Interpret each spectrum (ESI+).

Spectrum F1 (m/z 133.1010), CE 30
56.9431 10
72.9379 6
74.9532 4
88.0222 23
90.9481 6
93.0707 10 C7H9+
104.9635 11
105.0705 100 C8H9+
106.0736 6
118.9424 5
133.1011 74 C10H13+ (precursor)
Interpretation: Composition C10H13+; not identified further. Estimated probability 0.99. Retention 10.3 min.

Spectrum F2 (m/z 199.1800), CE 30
61.0406 8
73.0402 100 C2H5N2O+
74.0971 4 C4H12N+
83.0862 9 C6H11+
199.1808 62 C11H23N2O+ (precursor)
Interpretation: C11H23N2O+; most likely C11H22N2O as [M+H]+. No structure assigned. Estimated probability 0.96. Retention 9.7 min.

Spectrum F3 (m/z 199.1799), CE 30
57.0705 3 C4H9+
58.0659 3 C3H8N+
61.0407 9
69.0708 10 C5H9+
72.0452 4 C3H6NO+
73.0403 71 C2H5N2O+
74.0972 58 C4H12N+
81.0702 5 C6H9+
83.0862 16 C6H11+
95.0863 3 C7H11+
97.1017 4 C7H13+
100.0760 21 C5H10NO+
106.9641 4
107.0859 4 C8H11+
111.1165 5 C8H15+
121.1011 6 C9H13+
135.1160 3
152.9700 4
156.1741 3
182.1548 6 C11H20NO+
199.1808 100 C11H23N2O+ (precursor)
Interpretation: C11H23N2O+; most likely C11H22N2O as [M+H]+. No structure assigned. Estimated probability 0.91. Retention 10.3 min.
Ranked candidates for C11H22N2O [M+H]+: 3-cyclohexyl-1,1-diethylurea, CCN(CC)C(=O)NC1CCCCC1, p=0.10 | something else, p=0.90

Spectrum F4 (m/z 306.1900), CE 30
97.0654 32 C6H9O+
101.0603 33 C5H9O2+
111.0810 43 C7H11O+
113.0602 100 C6H9O2+
115.0753 40 C6H11O2+
176.0982 27
232.2954 28
244.2272 32
296.8704 30
Interpretation: Composition C14H28NO6+; not identified further. Estimated probability 0.96. Retention 10.1 min.

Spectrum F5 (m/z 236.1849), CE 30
57.0709 33 C4H9+
58.0659 23
86.0970 100
95.0863 17 C7H11+
130.9431 18
151.1120 13 C10H15O+
179.1061 64
189.9559 16
191.1434 19
207.9663 16
Interpretation: Composition C11H26NO4+; not identified further. Estimated probability 0.95. Retention 9.8 min.

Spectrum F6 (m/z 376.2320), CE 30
70.9172 33
86.0758 16
88.0762 37
89.0597 19 C4H9O2+
95.0854 40 C7H11+
97.0654 63 C6H9O+
99.0444 100 C5H7O2+
101.0603 45 C5H9O2+
109.0647 29 C7H9O+
113.0602 20 C6H9O2+
115.0764 45 C6H11O2+
123.0804 54 C8H11O+
137.0964 20 C9H13O+
153.0921 26 C9H13O2+
157.0870 45 C8H13O3+
169.0870 33 C9H13O3+
199.0956 25
219.9246 16
231.9231 16
321.8923 19
Interpretation: Composition C18H34NO7+; not identified further. Estimated probability 0.96. Retention 9.7 min.

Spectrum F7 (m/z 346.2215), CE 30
58.0659 100 C3H8N+
74.0971 62 C4H12N+
83.0862 47 C6H11+
88.0762 58 C4H10NO+
97.0654 84 C6H9O+
99.0452 69 C5H7O2+
111.0810 74 C7H11O+
113.0602 62 C6H9O2+
139.0755 48 C8H11O2+
157.0870 50 C8H13O3+
256.9460 47
265.1454 60 C15H21O4+
Interpretation: Best ion formula, uncertain: C17H32NO6+. Estimated probability 0.80. Retention 10.0 min.

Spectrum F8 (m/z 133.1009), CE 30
56.9433 10
74.9538 6
86.0970 5
88.0223 24
88.9689 4
90.9483 8
93.0708 9 C7H9+
104.9634 17
105.0706 100 C8H9+
106.0736 4
118.9427 8
133.1011 67 C10H13+ (precursor)
Interpretation: Composition C10H13+; not identified further. Estimated probability 0.99. Retention 9.7 min.

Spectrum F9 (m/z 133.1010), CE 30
56.9431 11
74.9532 5
86.0970 5
88.0224 22
88.9689 5
90.9481 6
93.0707 9 C7H9+
104.9635 13
105.0706 100 C8H9+
106.0738 7
118.9424 7
133.1011 66 C10H13+ (precursor)
Interpretation: Composition C10H13+; not identified further. Estimated probability 0.99. Retention 9.9 min.

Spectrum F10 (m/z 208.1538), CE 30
57.0709 11 C4H9+
58.0659 7
59.0502 9 C3H7O+
63.9912 6
73.0656 98 C4H9O+
81.0707 8 C6H9+
84.9605 10
90.9481 11
95.0493 7 C6H7O+
101.0601 100 C5H9O2+
104.9644 11
109.0657 8 C7H9O+
111.0444 7 C6H7O2+
114.9571 13
115.9643 14
117.9800 10
119.0853 8 C9H11+
121.1011 10
131.1066 11 C7H15O2+
135.0803 11
143.9590 13
149.0595 41
161.9690 16
162.1275 7
163.1129 7
185.8737 7
191.1058 9
Interpretation: C9H22NO4+; most likely C9H18O4 as [M+NH4]+. No structure assigned. Estimated probability 0.96. Retention 9.8 min.
Ranked candidates for C9H18O4 [M+NH4]+: 1-(1-methoxypropan-2-yloxy)propan-2-yl acetate, COCC(C)OCC(C)OC(C)=O, p=0.24 | 2-(1-methoxypropan-2-yloxy)propyl acetate, COCC(C)OC(C)COC(C)=O, p=0.05 | 2-(2-methoxypropoxy)propyl acetate, COC(C)COC(C)COC(C)=O, p=0.05 | something else, p=0.66

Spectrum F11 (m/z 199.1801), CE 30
57.0708 4 C4H9+
61.0406 13
69.0707 6 C5H9+
73.0402 97 C2H5N2O+
74.0971 12 C4H12N+
83.0862 18 C6H11+
156.1744 6 C10H22N+
182.1543 5 C11H20NO+
199.1810 100 C11H23N2O+ (precursor)
Interpretation: C11H23N2O+; most likely C11H22N2O as [M+H]+. No structure assigned. Estimated probability 0.95. Retention 10.1 min.

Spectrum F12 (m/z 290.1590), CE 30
58.0660 39
95.0863 6 C7H11+
97.0654 10 C6H9O+
109.0647 10 C7H9O+
111.0444 15 C6H7O2+
113.0602 10 C6H9O2+
119.0865 6 C9H11+
120.0887 11
127.0758 15 C7H11O2+
131.8459 7
135.0803 14 C9H11O+
140.1441 20
153.0903 14
163.0753 13 C10H11O2+
167.1068 18 C10H15O2+
169.0867 28 C9H13O3+
171.1024 100 C9H15O3+
181.0866 12 C10H13O3+
181.2231 7
185.1189 12
195.1014 9 C11H15O3+
199.0956 24
205.1702 8
213.1116 15
227.1280 10 C12H19O4+
241.1079 27 C12H17O5+
263.0774 7
Interpretation: Composition C13H24NO6+; not identified further. Estimated probability 0.99. Retention 10.0 min.

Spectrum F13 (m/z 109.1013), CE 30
55.0553 7 C4H7+
67.0552 100 C5H7+
81.0708 33 C6H9+
107.0859 5
109.1014 99 C8H13+ (precursor)
Interpretation: Composition C8H13+; not identified further. Estimated probability 1.00. Retention 9.8 min.

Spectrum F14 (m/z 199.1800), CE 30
61.0407 7
69.0707 9 C5H9+
72.0452 5 C3H6NO+
73.0403 100 C2H5N2O+
74.0972 54 C4H12N+
81.0707 4 C6H9+
83.0862 15 C6H11+
100.0761 20 C5H10NO+
111.1165 4 C8H15+
121.1010 5 C9H13+
182.1547 6 C11H20NO+
199.1809 100 C11H23N2O+ (precursor)
Interpretation: C11H23N2O+; most likely C11H22N2O as [M+H]+. No structure assigned. Estimated probability 0.91. Retention 9.9 min.
Ranked candidates for C11H22N2O [M+H]+: 3-cyclohexyl-1,1-diethylurea, CCN(CC)C(=O)NC1CCCCC1, p=0.10 | something else, p=0.90

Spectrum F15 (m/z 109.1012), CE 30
55.0551 7 C4H7+
67.0552 100 C5H7+
79.0550 5 C6H7+
81.0707 33 C6H9+
109.1014 94 C8H13+ (precursor)
Interpretation: Composition C8H13+; not identified further. Estimated probability 1.00. Retention 10.0 min.

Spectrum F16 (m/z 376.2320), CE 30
58.0659 23
88.0762 100
97.0654 61 C6H9O+
99.0443 41 C5H7O2+
100.1035 21
101.0603 31 C5H9O2+
109.0647 26 C7H9O+
111.0810 23 C7H11O+
113.0602 31 C6H9O2+
115.0753 30 C6H11O2+
123.0804 23 C8H11O+
139.0770 21
149.9924 20
162.0433 21
169.0870 25 C9H13O3+
Interpretation: Composition C18H34NO7+; not identified further. Estimated probability 0.94. Retention 10.2 min.

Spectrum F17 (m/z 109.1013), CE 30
55.0551 6 C4H7+
67.0552 92 C5H7+
69.0707 5 C5H9+
79.0550 5 C6H7+
80.0503 4
81.0707 25 C6H9+
107.0859 4
109.1014 100 C8H13+ (precursor)
Interpretation: Composition C8H13+; not identified further. Possibly formed in the source. Estimated probability 1.00. Retention 10.2 min.

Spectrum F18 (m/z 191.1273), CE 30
57.0709 6 C4H9+
59.0503 7 C3H7O+
73.0657 100 C4H9O+
93.0374 4
101.0603 63 C5H9O2+
113.9641 7
128.9509 14
145.9670 6
146.9622 5
148.1130 5
Interpretation: C9H19O4+; most likely C9H18O4 as [M+H]+. No structure assigned. Estimated probability 0.92. Retention 9.8 min.

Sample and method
Species: Homo sapiens
MS platform: Agilent 6545 QTOF
Run details: genotype: KDM2B knockdown (shKDM2B); material: breast cancer cells; extract: 80% methanol; strain: MDA-MB-231; chromatography: Reversed phase; Agilent InfityLab Poroshell 120 SB-C18 (100 x 2.1mm, 2.7um)
Study: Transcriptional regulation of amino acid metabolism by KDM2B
